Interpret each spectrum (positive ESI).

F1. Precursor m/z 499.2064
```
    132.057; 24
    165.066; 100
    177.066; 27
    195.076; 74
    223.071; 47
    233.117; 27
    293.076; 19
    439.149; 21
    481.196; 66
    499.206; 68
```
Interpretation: The ion is C26H31N2O8+. Observed at 4.4 min.
Fragment ions: 132.057: C9H8O+•; 165.066: C8H9N2O2+; 177.066: C9H9N2O2+; 195.076: C9H11N2O3+; 223.071: C10H11N2O4+; 233.117: C14H17O3+; 293.076: C13H13N2O6+; 439.149: C23H23N2O7+ loss of C3H8O; 481.196: C26H29N2O7+ loss of H2O; 499.206: precursor

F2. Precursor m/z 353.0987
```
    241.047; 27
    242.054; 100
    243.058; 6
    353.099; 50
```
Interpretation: C18H18NaO6+; most likely C18H18O6 as [M+Na]+. No structure assigned. Observed at 4.5 min.
Fragment ions: 241.047: C12H10NaO4+ loss of C6H8O2; 242.054: C12H11NaO4+•; 353.099: precursor

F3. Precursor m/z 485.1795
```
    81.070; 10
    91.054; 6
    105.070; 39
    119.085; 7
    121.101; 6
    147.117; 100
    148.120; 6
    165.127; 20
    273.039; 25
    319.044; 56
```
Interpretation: Ion formula probably C26H29O9+. Another ion of the same compound would help confirm this. Observed at 4.5 min.
Fragment ions: 81.070: C6H9+; 91.054: C7H7+; 105.070: C8H9+; 119.085: C9H11+; 121.101: C9H13+; 147.117: C11H15+; 165.127: C11H17O+; 273.039: C14H9O6+; 319.044: C15H11O8+ loss of C11H18O

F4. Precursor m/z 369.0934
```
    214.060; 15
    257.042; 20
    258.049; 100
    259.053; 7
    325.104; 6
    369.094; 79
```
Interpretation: C18H18NaO7+; most likely C18H18O7 as [M+Na]+. No structure assigned. Observed at 4.5 min.
Fragment ions: 214.060: C11H11NaO3+•; 257.042: C12H10NaO5+ loss of C6H8O2; 258.049: C12H11NaO5+•; 325.104: C17H18NaO5+ loss of CO2; 369.094: precursor

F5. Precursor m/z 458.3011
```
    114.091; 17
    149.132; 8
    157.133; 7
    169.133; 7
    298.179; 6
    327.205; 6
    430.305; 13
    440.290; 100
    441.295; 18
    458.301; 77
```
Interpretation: The ion is C26H40N3O4+. Observed at 4.5 min.
Fragment ions: 114.091: C6H12NO+; 149.132: C11H17+; 157.133: C8H17N2O+; 169.133: C9H17N2O+; 298.179: C19H24NO2+ loss of C7H16N2O2; 327.205: C20H27N2O2+ loss of C6H13NO2; 430.305: C25H40N3O3+ loss of CO; 440.290: C26H38N3O3+ loss of H2O; 458.301: precursor

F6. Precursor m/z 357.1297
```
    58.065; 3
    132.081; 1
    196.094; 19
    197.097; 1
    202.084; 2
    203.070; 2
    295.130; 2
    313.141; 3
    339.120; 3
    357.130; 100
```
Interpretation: C18H22NaO6+; most likely C18H22O6 as [M+Na]+. No structure assigned. Observed at 4.5 min.
Ranked candidates for C18H22O6 [M+Na]+: CC1CCCC(=O)CCC(O)C=Cc2cc(O)cc(O)c2C(=O)O1, p=0.06; 6'-hydroxypestalotiopsone C, CC(O)CCCCCc1cc(=O)c2c(CC(=O)O)cc(O)cc2o1, p=0.04; other, p=0.90
Fragment ions: 203.070: C12H11O3+ loss of C6H11NaO3; 295.130: C17H20NaO3+ loss of CH2O3; 313.141: C17H22NaO4+ loss of CO2; 339.120: C18H20NaO5+ loss of H2O; 357.130: precursor

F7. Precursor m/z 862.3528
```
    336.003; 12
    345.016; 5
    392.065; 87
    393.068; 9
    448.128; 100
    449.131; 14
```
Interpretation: Unknown. Observed at 4.6 min.

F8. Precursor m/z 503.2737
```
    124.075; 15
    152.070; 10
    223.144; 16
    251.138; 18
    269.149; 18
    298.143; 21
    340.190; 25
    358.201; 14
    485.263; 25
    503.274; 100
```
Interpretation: Formula only (level 4): C27H38N2O7, [M+H]+. Observed at 4.7 min.
Fragment ions: 124.075: C7H10NO+; 152.070: C8H10NO2+; 223.144: C12H19N2O2+; 251.138: C13H19N2O3+; 269.149: C13H21N2O4+; 298.143: C18H20NO3+; 340.190: C21H26NO3+ loss of C6H13NO4; 358.201: C21H28NO4+ loss of C6H11NO3; 485.263: C27H37N2O6+ loss of H2O; 503.274: precursor

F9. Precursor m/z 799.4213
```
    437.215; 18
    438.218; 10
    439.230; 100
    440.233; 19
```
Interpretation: No confident match or formula. Observed at 4.7 min.

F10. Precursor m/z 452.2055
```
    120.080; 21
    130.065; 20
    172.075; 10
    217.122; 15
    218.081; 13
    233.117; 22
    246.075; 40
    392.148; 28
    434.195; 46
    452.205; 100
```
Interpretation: The ion is C26H30NO6+. Observed at 4.7 min.
Fragment ions: 120.080: C8H10N+; 130.065: C9H8N+; 172.075: C11H10NO+; 217.122: C14H17O2+; 218.081: C12H12NO3+; 233.117: C14H17O3+; 246.075: C13H12NO4+; 392.148: C23H22NO5+ loss of C3H8O; 434.195: C26H28NO5+ loss of H2O; 452.205: precursor

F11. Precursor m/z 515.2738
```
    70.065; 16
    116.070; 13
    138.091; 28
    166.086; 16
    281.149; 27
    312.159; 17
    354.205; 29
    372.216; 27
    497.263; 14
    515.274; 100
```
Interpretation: Formula only (level 4): ion C28H39N2O7+; adduct uncertain. Observed at 4.7 min.
Fragment ions: 70.065: C4H8N+; 116.070: C5H10NO2+; 138.091: C8H12NO+; 166.086: C9H12NO2+; 281.149: C14H21N2O4+; 312.159: C19H22NO3+; 354.205: C22H28NO3+ loss of C6H11NO4; 372.216: C22H30NO4+ loss of C6H9NO3; 497.263: C28H37N2O6+ loss of H2O; 515.274: precursor

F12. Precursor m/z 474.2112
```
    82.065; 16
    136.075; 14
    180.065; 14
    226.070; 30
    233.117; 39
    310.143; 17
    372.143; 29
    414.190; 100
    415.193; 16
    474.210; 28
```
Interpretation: The ion is C25H32NO8+. Observed at 4.8 min.
Fragment ions: 82.065: C5H8N+; 136.075: C8H10NO+; 180.065: C9H10NO3+; 226.070: C10H12NO5+; 233.117: C14H17O3+; 310.143: C19H20NO3+ loss of C6H12O5; 372.143: C20H22NO6+ loss of C5H10O2; 414.190: C23H28NO6+ loss of C2H4O2; 474.210: precursor

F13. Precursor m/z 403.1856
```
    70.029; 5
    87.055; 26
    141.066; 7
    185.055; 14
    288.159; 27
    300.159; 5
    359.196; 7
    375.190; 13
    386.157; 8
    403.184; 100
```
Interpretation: C21H27N2O6+; most likely C21H26N2O6 as [M+H]+. No structure assigned. Observed at 4.9 min.
Fragment ions: 70.029: C3H4NO+; 87.055: C3H7N2O+; 141.066: C6H9N2O2+; 185.055: C7H9N2O4+; 288.159: C17H22NO3+ loss of C4H5NO3; 300.159: C18H22NO3+ loss of C3H5NO3; 359.196: C20H27N2O4+ loss of CO2; 375.190: C20H27N2O5+ loss of CO; 403.184: precursor

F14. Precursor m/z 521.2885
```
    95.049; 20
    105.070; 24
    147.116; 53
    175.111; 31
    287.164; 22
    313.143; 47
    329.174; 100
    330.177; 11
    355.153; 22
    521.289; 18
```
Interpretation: Ion formula probably C32H41O6+. Observed at 4.9 min.
Fragment ions: 95.049: C6H7O+; 105.070: C8H9+; 147.116: C11H15+; 175.111: C12H15O+; 287.164: C18H23O3+; 313.143: C19H21O4+; 329.174: C20H25O4+ loss of C12H16O2; 355.153: C21H23O5+ loss of C11H18O; 521.289: precursor

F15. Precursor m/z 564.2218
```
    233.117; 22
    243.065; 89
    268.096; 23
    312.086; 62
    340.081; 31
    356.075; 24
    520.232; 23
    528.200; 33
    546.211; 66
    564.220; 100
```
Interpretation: The ion is C31H34NO9+. Observed at 5.0 min.
Fragment ions: 233.117: C14H17O3+; 243.065: C14H11O4+; 268.096: C16H14NO3+; 312.086: C17H14NO5+; 340.081: C18H14NO6+; 356.075: C18H14NO7+; 520.232: C30H34NO7+ loss of CO2; 528.200: C31H30NO7+ loss of 2 H2O; 546.211: C31H32NO8+ loss of H2O; 564.220: precursor

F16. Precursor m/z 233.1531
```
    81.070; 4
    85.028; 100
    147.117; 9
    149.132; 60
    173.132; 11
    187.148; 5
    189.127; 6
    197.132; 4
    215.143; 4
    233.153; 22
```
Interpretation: The ion is C15H21O2+. Observed at 5.0 min.
Fragment ions: 81.070: C6H9+ loss of C9H12O2; 85.028: C4H5O2+ loss of C11H16; 147.117: C11H15+ loss of C4H6O2; 149.132: C11H17+ loss of C4H4O2; 173.132: C13H17+ loss of C2H4O2; 187.148: C14H19+ loss of CH2O2; 189.127: C13H17O+ loss of C2H4O; 197.132: C15H17+ loss of 2 H2O; 215.143: C15H19O+ loss of H2O; 233.153: precursor

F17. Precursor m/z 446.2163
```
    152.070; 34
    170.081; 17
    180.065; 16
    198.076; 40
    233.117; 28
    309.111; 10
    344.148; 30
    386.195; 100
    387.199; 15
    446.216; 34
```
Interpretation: The ion is C24H32NO7+. Observed at 5.1 min.
Fragment ions: 152.070: C8H10NO2+; 170.081: C8H12NO3+; 180.065: C9H10NO3+; 198.076: C9H12NO4+; 233.117: C14H17O3+; 344.148: C19H22NO5+ loss of C5H10O2; 386.195: C22H28NO5+ loss of C2H4O2; 446.216: precursor

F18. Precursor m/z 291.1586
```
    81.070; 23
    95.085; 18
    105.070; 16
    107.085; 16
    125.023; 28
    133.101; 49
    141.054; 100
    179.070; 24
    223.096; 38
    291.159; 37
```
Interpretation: The ion is C17H23O4+. Class: Pyrans. Observed at 5.1 min.
Fragment ions: 81.070: C6H9+; 95.085: C7H11+ loss of C10H12O4; 105.070: C8H9+ loss of C9H14O4; 107.085: C8H11+ loss of C9H12O4; 125.023: C6H5O3+ loss of C11H18O; 141.054: C7H9O3+ loss of C10H14O; 179.070: C10H11O3+ loss of C7H12O; 223.096: C12H15O4+ loss of C5H8; 291.159: precursor

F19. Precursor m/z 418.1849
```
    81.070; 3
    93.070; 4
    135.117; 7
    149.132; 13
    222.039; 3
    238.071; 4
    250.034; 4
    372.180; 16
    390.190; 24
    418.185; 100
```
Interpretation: C22H28NO7+; most likely C22H27NO7 as [M+H]+. No structure assigned. Observed at 5.1 min.
Ranked candidates for C22H27NO7 [M+H]+: CC1C=CC2CCCCC2C1c1cc(NC(CCC(=O)O)C(=O)O)c(C=O)c(=O)o1, p=0.34; other, p=0.66
Fragment ions: 81.070: C6H9+; 93.070: C7H9+; 135.117: C10H15+; 149.132: C11H17+; 222.039: C10H8NO5+ loss of C12H20O2; 238.071: C11H12NO5+ loss of C11H16O2; 250.034: C11H8NO6+ loss of C11H20O; 372.180: C21H26NO5+ loss of CH2O2; 390.190: C21H28NO6+ loss of CO; 418.185: precursor

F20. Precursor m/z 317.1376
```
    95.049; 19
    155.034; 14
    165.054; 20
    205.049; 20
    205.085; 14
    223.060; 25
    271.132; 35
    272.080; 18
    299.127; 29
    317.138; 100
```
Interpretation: The ion is C18H21O5+. Observed at 5.1 min.
Fragment ions: 95.049: C6H7O+; 155.034: C7H7O4+ loss of C11H14O; 165.054: C9H9O3+ loss of C9H12O2; 205.049: C11H9O4+ loss of C7H12O; 205.085: C12H13O3+ loss of C6H8O2; 223.060: C11H11O5+ loss of C7H10; 271.132: C17H19O3+ loss of CH2O2; 299.127: C18H19O4+ loss of H2O; 317.138: precursor

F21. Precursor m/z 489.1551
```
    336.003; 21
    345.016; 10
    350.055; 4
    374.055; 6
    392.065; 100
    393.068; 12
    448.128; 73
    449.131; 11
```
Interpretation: No confident match or formula. Observed at 5.2 min.

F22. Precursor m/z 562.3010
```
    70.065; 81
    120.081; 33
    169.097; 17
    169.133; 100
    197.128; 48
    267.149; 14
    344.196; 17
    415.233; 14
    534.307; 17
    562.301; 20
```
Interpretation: C31H40N5O5+; most likely C31H39N5O5 as [M+H]+. No structure assigned. Observed at 5.2 min.
Ranked candidates for C31H39N5O5 [M+H]+: CC1NC(=O)C(Cc2ccccc2)NC(=O)C(Cc2ccccc2)NC(=O)C(C(C)C)NC(=O)C2CCCN2C1=O (in silico), p=0.14; other, p=0.86
Fragment ions: 70.065: C4H8N+; 120.081: C8H10N+; 169.097: C8H13N2O2+; 169.133: C9H17N2O+; 197.128: C10H17N2O2+; 267.149: C17H19N2O+; 344.196: C19H26N3O3+; 415.233: C22H31N4O4+ loss of C9H9NO; 534.307: C30H40N5O4+ loss of CO; 562.301: precursor

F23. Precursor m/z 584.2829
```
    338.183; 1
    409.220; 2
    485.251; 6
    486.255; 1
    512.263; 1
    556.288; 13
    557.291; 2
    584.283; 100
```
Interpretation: C31H39N5NaO5+; most likely C31H39N5O5 as [M+Na]+. No structure assigned. Observed at 5.2 min.
Fragment ions: 338.183: C18H25N3NaO2+; 409.220: C21H30N4NaO3+ loss of C10H9NO2; 485.251: C27H34N4NaO3+ loss of C4H5NO2; 556.288: C30H39N5NaO4+ loss of CO; 584.283: precursor

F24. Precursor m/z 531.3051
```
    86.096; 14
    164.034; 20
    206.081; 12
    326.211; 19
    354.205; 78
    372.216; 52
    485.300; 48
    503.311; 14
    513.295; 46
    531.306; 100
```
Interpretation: Ion formula probably C29H43N2O7+. Observed at 5.3 min.
Fragment ions: 86.096: C5H12N+; 164.034: C8H6NO3+; 206.081: C11H12NO3+; 326.211: C21H28NO2+; 354.205: C22H28NO3+ loss of C7H15NO4; 372.216: C22H30NO4+ loss of C7H13NO3; 485.300: C28H41N2O5+ loss of CH2O2; 503.311: C28H43N2O6+ loss of CO; 513.295: C29H41N2O6+ loss of H2O; 531.306: precursor

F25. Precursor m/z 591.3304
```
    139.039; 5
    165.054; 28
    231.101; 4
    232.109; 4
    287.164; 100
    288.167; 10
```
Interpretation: Precursor ion composition C36H47O7+; no structure assigned. Observed at 5.3 min.
Fragment ions: 139.039: C7H7O3+; 165.054: C9H9O3+; 231.101: C14H15O3+; 287.164: C18H23O3+

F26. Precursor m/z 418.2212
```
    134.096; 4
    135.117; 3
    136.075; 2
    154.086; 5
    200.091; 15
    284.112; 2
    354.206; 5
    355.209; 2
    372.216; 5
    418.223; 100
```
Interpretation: The ion is C23H32NO6+. Observed at 5.4 min.
Fragment ions: 134.096: C9H12N+; 135.117: C10H15+; 136.075: C8H10NO+; 154.086: C8H12NO2+; 200.091: C9H14NO4+; 284.112: C13H18NO6+ loss of C10H14; 354.206: C22H28NO3+ loss of CH2O2 + H2O; 372.216: C22H30NO4+ loss of CH2O2; 418.223: precursor

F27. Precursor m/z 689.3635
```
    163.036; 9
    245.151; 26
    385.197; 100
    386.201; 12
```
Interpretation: Unassigned. Observed at 5.4 min.

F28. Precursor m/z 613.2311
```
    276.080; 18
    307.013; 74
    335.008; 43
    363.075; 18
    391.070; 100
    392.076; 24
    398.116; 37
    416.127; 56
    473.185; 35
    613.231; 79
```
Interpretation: Unassigned. Observed at 5.4 min.

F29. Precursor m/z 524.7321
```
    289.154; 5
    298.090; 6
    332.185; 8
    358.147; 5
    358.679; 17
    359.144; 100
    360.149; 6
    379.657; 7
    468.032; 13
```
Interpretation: Unassigned. Observed at 5.4 min.

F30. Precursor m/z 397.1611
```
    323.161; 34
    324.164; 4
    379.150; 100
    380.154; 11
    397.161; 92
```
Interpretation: C21H26NaO6+; most likely C21H26O6 as [M+Na]+. No structure assigned. Observed at 5.5 min.
Ranked candidates for C21H26O6 [M+Na]+: Ganotheaecoloid F, CC1=C(CCC(=CC(=O)c2cc(O)ccc2O)C(=O)O)C(C)(C)C(O)CC1, p=0.16; Cochlearol O, CC1(C)C(O)CC=C2CC(CC(=O)c3cc(O)ccc3O)(C(=O)O)CCC21, p=0.05; other, p=0.79
Fragment ions: 323.161: C19H24NaO3+ loss of C2H2O3; 379.150: C21H24NaO5+ loss of H2O; 397.161: precursor

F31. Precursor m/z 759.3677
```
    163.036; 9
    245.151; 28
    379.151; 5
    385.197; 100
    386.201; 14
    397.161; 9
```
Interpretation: No annotation. Observed at 5.5 min.

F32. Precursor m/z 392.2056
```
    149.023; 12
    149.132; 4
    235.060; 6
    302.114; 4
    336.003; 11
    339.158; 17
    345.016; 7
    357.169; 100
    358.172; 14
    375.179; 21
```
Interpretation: C21H30NO6+; most likely C21H26O6 as [M+NH4]+. No structure assigned. Observed at 5.5 min.
Fragment ions: 149.023: C8H5O3+; 149.132: C11H17+; 235.060: C12H11O5+ loss of C9H19NO; 339.158: C21H23O4+ loss of 2 H2O + NH3; 357.169: C21H25O5+ loss of H2O + NH3; 375.179: C21H27O6+ loss of NH3

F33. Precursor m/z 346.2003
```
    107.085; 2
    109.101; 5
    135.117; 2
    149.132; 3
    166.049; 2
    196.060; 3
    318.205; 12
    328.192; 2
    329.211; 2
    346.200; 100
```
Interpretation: The ion is C20H28NO4+. Observed at 5.5 min.
Fragment ions: 107.085: C8H11+; 109.101: C8H13+; 135.117: C10H15+; 149.132: C11H17+ loss of C9H11NO4; 166.049: C8H8NO3+ loss of C12H20O; 196.060: C9H10NO4+ loss of C11H18; 318.205: C19H28NO3+ loss of CO; 346.200: precursor

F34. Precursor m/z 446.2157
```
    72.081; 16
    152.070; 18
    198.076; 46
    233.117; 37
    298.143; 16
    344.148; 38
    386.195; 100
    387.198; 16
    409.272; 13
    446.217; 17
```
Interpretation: The ion is C24H32NO7+. Observed at 5.6 min.
Fragment ions: 72.081: C4H10N+; 152.070: C8H10NO2+; 198.076: C9H12NO4+; 233.117: C14H17O3+; 298.143: C18H20NO3+ loss of C6H12O4; 344.148: C19H22NO5+ loss of C5H10O2; 386.195: C22H28NO5+ loss of C2H4O2; 446.217: precursor

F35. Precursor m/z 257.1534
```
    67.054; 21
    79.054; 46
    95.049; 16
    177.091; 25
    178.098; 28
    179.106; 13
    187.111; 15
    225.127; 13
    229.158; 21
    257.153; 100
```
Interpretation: The ion is C17H21O2+. Observed at 5.7 min.
Fragment ions: 67.054: C5H7+ loss of C12H14O2; 79.054: C6H7+ loss of C11H14O2; 95.049: C6H7O+ loss of C11H14O; 177.091: C11H13O2+ loss of C6H8; 178.098: C11H14O2+•; 179.106: C11H15O2+ loss of C6H6; 187.111: C13H15O+ loss of C4H6O; 225.127: C16H17O+ loss of CH4O; 229.158: C16H21O+ loss of CO; 257.153: precursor

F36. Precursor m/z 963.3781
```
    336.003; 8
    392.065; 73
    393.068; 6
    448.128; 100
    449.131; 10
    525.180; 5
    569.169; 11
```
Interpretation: Not annotated. Observed at 5.7 min.

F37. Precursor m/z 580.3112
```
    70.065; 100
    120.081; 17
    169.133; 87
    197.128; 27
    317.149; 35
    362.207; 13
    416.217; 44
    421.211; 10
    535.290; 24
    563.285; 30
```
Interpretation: C31H42N5O6+; most likely C31H38N4O6 as [M+NH4]+. No structure assigned. Observed at 5.8 min.
Ranked candidates for C31H38N4O6 [M+NH4]+: CC1NC(=O)C(Cc2ccccc2)OC(=O)C(Cc2ccccc2)NC(=O)C(C(C)C)NC(=O)C2CCCN2C1=O (in silico), p=0.16; other, p=0.84
Fragment ions: 70.065: C4H8N+; 120.081: C8H10N+; 169.133: C9H17N2O+; 197.128: C10H17N2O2+; 317.149: C17H21N2O4+; 362.207: C19H28N3O4+; 416.217: C22H30N3O5+ loss of C9H12N2O; 421.211: C25H29N2O4+ loss of C6H13N3O2; 535.290: C30H39N4O5+ loss of CH3NO; 563.285: C31H39N4O6+ loss of NH3

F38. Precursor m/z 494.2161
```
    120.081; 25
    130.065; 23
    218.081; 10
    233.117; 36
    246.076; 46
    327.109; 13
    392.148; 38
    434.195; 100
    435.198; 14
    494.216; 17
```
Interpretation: The ion is C28H32NO7+. Observed at 5.8 min.
Fragment ions: 120.081: C8H10N+; 130.065: C9H8N+; 218.081: C12H12NO3+; 233.117: C14H17O3+; 246.076: C13H12NO4+; 327.109: C18H17NO5+•; 392.148: C23H22NO5+ loss of C5H10O2; 434.195: C26H28NO5+ loss of C2H4O2; 494.216: precursor

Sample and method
Organism or sample type: Alternaria
Acquired on: Q Exactive
Study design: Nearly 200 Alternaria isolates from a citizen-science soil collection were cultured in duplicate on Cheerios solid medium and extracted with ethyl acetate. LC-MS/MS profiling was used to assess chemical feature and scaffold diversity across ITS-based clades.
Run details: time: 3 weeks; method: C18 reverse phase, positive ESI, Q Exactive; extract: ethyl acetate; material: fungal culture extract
Study: Chemical and Genetic Fungal Diversity
